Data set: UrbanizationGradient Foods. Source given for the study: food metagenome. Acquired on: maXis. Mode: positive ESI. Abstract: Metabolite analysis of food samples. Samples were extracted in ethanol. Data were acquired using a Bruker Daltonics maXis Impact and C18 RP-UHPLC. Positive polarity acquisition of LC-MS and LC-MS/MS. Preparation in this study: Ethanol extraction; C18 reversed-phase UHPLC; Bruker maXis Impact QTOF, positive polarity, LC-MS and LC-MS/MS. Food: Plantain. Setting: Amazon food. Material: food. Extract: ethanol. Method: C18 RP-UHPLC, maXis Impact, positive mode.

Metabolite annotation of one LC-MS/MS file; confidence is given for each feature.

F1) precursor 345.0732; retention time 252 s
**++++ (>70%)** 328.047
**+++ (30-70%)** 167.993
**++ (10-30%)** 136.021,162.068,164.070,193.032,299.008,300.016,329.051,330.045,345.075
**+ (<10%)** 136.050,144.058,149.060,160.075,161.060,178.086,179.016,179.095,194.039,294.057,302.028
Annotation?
Ion C17H17N2O2S2+, likely [M+H]+ of C17H16N2O2S2; structure open. Class: Benzothiazoles. Confidence 0.95.
Peak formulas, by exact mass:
  149.060 C9H9O2+
  161.060 C10H9O2+
  162.068 C10H10O2+•
  167.993 C7H6NS2+
  178.086 C10H12NO2+
  179.016 C9H7O2S+
  193.032 C10H9O2S+
  299.008 C15H9NO2S2+•
  300.016 C15H10NO2S2+
  328.047 C17H14NO2S2+
  345.075 precursor

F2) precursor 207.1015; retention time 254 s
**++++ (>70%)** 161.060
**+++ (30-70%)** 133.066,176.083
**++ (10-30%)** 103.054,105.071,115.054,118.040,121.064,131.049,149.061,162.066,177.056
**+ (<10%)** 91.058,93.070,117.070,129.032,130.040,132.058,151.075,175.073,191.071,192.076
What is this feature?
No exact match. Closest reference: 3,4,5-Trimethoxycinnamic acid, COc1cc(C=CC(=O)O)cc(OC)c1OC ([M+H-H2O]+ 221.0808), shifted by -13.9793 (+H2 -O). That gives C12H15O3+. The link is tentative.
Peak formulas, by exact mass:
  93.070 C7H9+
  103.054 C8H7+
  105.071 C8H9+
  115.054 C9H7+
  117.070 C9H9+
  121.064 C8H9O+
  133.066 C9H9O+
  149.061 C9H9O2+
  161.060 C10H9O2+
  176.083 C11H12O2+•
  177.056 C10H9O3+
  191.071 C11H11O3+

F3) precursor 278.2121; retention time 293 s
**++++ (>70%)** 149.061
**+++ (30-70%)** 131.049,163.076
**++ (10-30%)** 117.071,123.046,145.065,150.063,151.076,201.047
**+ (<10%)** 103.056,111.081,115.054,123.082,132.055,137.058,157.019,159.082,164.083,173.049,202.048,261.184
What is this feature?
The ion is C17H28NO2+. Confidence 0.99.
Peak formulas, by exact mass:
  103.056 C8H7+
  111.081 C7H11O+
  115.054 C9H7+
  117.071 C9H9+
  123.082 C8H11O+
  131.049 C9H7O+
  145.065 C10H9O+
  149.061 C9H9O2+
  151.076 C9H11O2+
  163.076 C10H11O2+

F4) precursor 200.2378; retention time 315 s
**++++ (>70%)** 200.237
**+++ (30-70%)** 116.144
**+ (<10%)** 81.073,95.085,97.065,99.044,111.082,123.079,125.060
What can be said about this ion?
The ion is C13H30N+. Class: Organonitrogen compounds. Confidence 0.91.
Peak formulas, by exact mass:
  116.144 C7H18N+
  200.237 precursor

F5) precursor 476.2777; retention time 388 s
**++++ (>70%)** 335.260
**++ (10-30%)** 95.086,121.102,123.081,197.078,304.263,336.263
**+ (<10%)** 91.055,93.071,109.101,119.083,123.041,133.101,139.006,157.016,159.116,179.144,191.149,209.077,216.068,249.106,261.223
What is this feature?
Lipid: LPE 18:3 (C23H42NO7P, [M+H]+). Double-bond position and branching are not determined.
Peak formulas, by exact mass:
  91.055 C7H7+
  93.071 C7H9+
  95.086 C7H11+
  109.101 C8H13+
  121.102 C9H13+
  123.081 C8H11O+
  133.101 C10H13+
  179.144 C12H19O+
  261.223 C18H29O+
  335.260 C21H35O3+

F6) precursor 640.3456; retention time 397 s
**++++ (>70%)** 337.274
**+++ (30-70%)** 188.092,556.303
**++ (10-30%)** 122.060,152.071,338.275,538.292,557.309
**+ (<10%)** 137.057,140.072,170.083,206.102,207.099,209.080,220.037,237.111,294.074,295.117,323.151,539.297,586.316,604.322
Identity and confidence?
Ion C29H55NO12P+, likely [M+H]+ of C29H54NO12P; structure open. Class: Glycerophospholipids. Confidence 0.95.
Chance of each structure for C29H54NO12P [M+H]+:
  CCCCCC=CCC=CCCCCCCCC(=O)OCC(O)COP(=O)(O)OCCNCC1(O)OCC(O)C(O)C1O (0.44)
  CCCCCC=CCC=CCCCCCCCC(=O)OC(CO)COP(=O)(O)OCCNCC1(O)OCC(O)C(O)C1O (0.27)
  Hexosyl LPE 18:2, CCCCCC=CCC=CCCCCCCCC(=O)OC(CO)COP(=O)(O)OCCNC1OC(CO)C(O)C(O)C1O (0.06)
  none of these (0.23)
Peak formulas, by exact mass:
  122.060 C7H8NO+
  152.071 C8H10NO2+
  188.092 C8H14NO4+
  206.102 C8H16NO5+
  220.037 C7H11NO5P+
  294.074 C10H17NO7P+
  323.151 C17H23O6+
  337.274 C21H37O3+
  557.309 C25H50O11P+
  586.316 C29H49NO9P+

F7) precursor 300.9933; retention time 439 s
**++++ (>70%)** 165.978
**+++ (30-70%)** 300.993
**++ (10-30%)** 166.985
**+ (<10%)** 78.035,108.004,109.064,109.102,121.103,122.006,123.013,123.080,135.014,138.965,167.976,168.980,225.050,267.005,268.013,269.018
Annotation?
Ion C14H9N2S3+, likely [M+H]+ of C14H8N2S3; structure open. Confidence 0.95.
Chance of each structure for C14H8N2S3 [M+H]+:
  2-(1,3-benzothiazol-2-ylsulfanyl)-1,3-benzothiazole, c1ccc2sc(Sc3nc4ccccc4s3)nc2c1 (0.35)
  1-isothiocyanato-4-(4-isothiocyanatophenyl)sulfanylbenzene, S=C=Nc1ccc(Sc2ccc(N=C=S)cc2)cc1 (0.06)
  none of these (0.59)
Peak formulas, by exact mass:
  122.006 C6H4NS+
  165.978 C7H4NS2+
  300.993 precursor

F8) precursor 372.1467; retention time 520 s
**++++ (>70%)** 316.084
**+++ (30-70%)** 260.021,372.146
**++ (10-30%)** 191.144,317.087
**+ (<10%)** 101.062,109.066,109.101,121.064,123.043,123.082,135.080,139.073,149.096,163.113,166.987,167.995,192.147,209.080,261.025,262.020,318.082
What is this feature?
Ion C21H26NOS2+, likely [M+H]+ of C21H25NOS2; structure open. Confidence 0.91.
Chance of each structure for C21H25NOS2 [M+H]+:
  CC(C)(C)c1cc(Sc2nc3ccccc3s2)cc(C(C)(C)C)c1O (in silico) (0.19)
  CC(C)(C)c1cc(Sc2nc3ccccc3s2)c(O)c(C(C)(C)C)c1 (in silico) (0.04)
  none of these (0.77)
Peak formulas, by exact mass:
  191.144 C13H19O+
  260.021 C13H10NOS2+
  316.084 C17H18NOS2+
  372.146 precursor

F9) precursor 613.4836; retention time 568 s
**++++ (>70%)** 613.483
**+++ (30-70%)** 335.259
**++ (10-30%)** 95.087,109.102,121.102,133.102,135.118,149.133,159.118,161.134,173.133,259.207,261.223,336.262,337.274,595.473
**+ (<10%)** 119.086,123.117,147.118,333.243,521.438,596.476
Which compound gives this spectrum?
The ion is C39H65O5+. Confidence 1.00.
Peak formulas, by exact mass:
  95.087 C7H11+
  109.102 C8H13+
  119.086 C9H11+
  121.102 C9H13+
  123.117 C9H15+
  133.102 C10H13+
  135.118 C10H15+
  147.118 C11H15+
  149.133 C11H17+
  159.118 C12H15+
  161.134 C12H17+
  173.133 C13H17+
  259.207 C18H27O+
  261.223 C18H29O+
  333.243 C21H33O3+
  335.259 C21H35O3+
  337.274 C21H37O3+
  521.438 C36H57O2+
  595.473 C39H63O4+
  613.483 precursor

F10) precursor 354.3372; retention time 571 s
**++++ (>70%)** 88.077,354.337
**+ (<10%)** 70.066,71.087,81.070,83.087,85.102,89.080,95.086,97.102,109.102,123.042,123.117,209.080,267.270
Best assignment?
Ion C22H44NO2+, likely [M+H]+ of C22H43NO2; structure open. Confidence 0.90.
Chance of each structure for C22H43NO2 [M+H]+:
  1-morpholin-4-yloctadecan-1-one, CCCCCCCCCCCCCCCCCC(=O)N1CCOCC1 (0.27)
  none of these (0.73)
Peak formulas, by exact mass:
  85.102 C6H13+
  88.077 C4H10NO+
  95.086 C7H11+
  109.102 C8H13+
  354.337 precursor

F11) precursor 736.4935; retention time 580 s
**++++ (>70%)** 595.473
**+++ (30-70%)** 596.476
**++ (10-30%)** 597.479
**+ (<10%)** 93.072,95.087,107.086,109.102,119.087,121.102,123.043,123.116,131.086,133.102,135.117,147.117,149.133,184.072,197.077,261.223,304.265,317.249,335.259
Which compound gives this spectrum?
Fragments are those of a phosphatidylethanolamine. Mass fits PE 36:6, C41H70NO8P, as [M+H]+.
Peak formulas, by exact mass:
  121.102 C9H13+
  261.223 C18H29O+
  304.265 C20H34NO+
  335.259 C21H35O3+
  595.473 C39H63O4+

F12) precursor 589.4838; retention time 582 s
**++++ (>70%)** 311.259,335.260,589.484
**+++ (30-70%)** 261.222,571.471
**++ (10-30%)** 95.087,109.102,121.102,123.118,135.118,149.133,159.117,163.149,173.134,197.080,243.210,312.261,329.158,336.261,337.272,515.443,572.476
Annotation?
Ion C37H65O5+, likely [M+H]+ of C37H64O5; structure open. Confidence 0.97.
Peak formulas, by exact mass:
  95.087 C7H11+
  109.102 C8H13+
  121.102 C9H13+
  123.118 C9H15+
  135.118 C10H15+
  149.133 C11H17+
  159.117 C12H15+
  163.149 C12H19+
  173.134 C13H17+
  261.222 C18H29O+
  311.259 C19H35O3+
  335.260 C21H35O3+
  589.484 precursor

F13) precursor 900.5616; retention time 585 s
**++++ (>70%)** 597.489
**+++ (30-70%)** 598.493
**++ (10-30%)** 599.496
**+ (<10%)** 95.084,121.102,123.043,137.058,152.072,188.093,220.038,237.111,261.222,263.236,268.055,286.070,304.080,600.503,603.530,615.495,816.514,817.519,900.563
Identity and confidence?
The ion is C47H83NO13P+. Confidence 0.98.
Peak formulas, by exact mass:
  188.093 C8H14NO4+
  220.038 C7H11NO5P+
  900.563 precursor

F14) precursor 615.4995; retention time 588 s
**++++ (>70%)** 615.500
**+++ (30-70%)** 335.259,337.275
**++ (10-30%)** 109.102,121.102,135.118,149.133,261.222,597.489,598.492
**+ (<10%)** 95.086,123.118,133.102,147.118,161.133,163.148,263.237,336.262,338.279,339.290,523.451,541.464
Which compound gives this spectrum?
The ion is C39H67O5+. Confidence 1.00.
Peak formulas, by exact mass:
  95.086 C7H11+
  109.102 C8H13+
  121.102 C9H13+
  123.118 C9H15+
  133.102 C10H13+
  135.118 C10H15+
  147.118 C11H15+
  149.133 C11H17+
  161.133 C12H17+
  163.148 C12H19+
  261.222 C18H29O+
  263.237 C18H31O+
  335.259 C21H35O3+
  337.275 C21H37O3+
  339.290 C21H39O3+
  523.451 C36H59O2+
  541.464 C36H61O3+
  597.489 C39H65O4+
  615.500 precursor

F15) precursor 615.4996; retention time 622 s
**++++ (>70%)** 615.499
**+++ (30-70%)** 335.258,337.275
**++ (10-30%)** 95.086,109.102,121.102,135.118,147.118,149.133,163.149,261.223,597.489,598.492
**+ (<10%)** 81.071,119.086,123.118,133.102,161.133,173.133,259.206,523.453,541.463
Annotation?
The ion is C39H67O5+. Class: Glycerolipids. Confidence 1.00.
Peak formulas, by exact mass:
  81.071 C6H9+
  95.086 C7H11+
  109.102 C8H13+
  119.086 C9H11+
  121.102 C9H13+
  123.118 C9H15+
  133.102 C10H13+
  135.118 C10H15+
  147.118 C11H15+
  149.133 C11H17+
  161.133 C12H17+
  163.149 C12H19+
  173.133 C13H17+
  261.223 C18H29O+
  335.258 C21H35O3+
  337.275 C21H37O3+
  523.453 C36H59O2+
  541.463 C36H61O3+
  597.489 C39H65O4+
  615.499 precursor

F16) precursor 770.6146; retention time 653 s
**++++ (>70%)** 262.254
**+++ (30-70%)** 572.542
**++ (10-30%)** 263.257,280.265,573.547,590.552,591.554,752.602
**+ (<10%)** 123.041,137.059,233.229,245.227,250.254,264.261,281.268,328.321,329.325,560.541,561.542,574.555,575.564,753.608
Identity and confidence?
[M+H]+ of HexCer 38:2;O3, C44H83NO9. Confidence 0.99.
Peak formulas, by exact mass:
  245.227 C18H29+
  250.254 C17H32N+
  262.254 C18H32N+
  280.265 C18H34NO+
  328.321 C20H42NO2+
  560.541 C37H70NO2+
  572.542 C38H70NO2+
  590.552 C38H72NO3+
  591.554 C42H71O+

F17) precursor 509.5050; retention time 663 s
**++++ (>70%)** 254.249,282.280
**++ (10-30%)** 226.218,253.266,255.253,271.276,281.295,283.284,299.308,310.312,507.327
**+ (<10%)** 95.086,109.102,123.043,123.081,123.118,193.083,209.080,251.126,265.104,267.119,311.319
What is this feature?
Ion C32H65N2O2+, likely [M+H]+ of C32H64N2O2; structure open. Class: Fatty Acyls. Confidence 0.91.
Chance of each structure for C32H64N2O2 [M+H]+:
  N-[2-(tetradecanoylamino)ethyl]hexadecanamide, CCCCCCCCCCCCCCCC(=O)NCCNC(=O)CCCCCCCCCCCCC (0.50)
  none of these (0.50)
Peak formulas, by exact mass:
  95.086 C7H11+
  109.102 C8H13+
  123.081 C8H11O+
  226.218 C14H28NO+
  254.249 C16H32NO+
  271.276 C16H35N2O+
  282.280 C18H36NO+
  310.312 C20H40NO+

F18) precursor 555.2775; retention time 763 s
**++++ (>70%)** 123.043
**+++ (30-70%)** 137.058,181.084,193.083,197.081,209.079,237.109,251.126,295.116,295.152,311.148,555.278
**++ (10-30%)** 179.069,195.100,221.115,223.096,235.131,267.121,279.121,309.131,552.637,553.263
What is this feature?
No annotation.

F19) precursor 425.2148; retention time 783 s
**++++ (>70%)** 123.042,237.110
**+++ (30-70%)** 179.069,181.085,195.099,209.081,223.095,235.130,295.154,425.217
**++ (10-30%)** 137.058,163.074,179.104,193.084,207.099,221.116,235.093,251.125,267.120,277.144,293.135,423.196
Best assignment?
Ion C20H34NaO8+, likely [M+Na]+ of C20H34O8; structure open. Confidence 0.90.
Peak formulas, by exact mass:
  163.074 C8H12NaO2+
  179.069 C8H12NaO3+
  179.104 C9H16NaO2+
  181.085 C8H14NaO3+
  193.084 C9H14NaO3+
  195.099 C9H16NaO3+
  207.099 C10H16NaO3+
  221.116 C11H18NaO3+
  223.095 C10H16NaO4+
  237.110 C11H18NaO4+
  267.120 C12H20NaO5+
  295.154 C14H24NaO5+
  425.217 precursor

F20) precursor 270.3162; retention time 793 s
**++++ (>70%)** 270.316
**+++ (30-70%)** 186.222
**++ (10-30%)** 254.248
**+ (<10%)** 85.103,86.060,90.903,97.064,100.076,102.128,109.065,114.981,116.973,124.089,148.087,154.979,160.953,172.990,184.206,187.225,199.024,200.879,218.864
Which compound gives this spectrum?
The ion is C18H40N+. Confidence 0.98.
Peak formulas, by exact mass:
  102.128 C6H16N+
  184.206 C12H26N+
  186.222 C12H28N+
  270.316 precursor
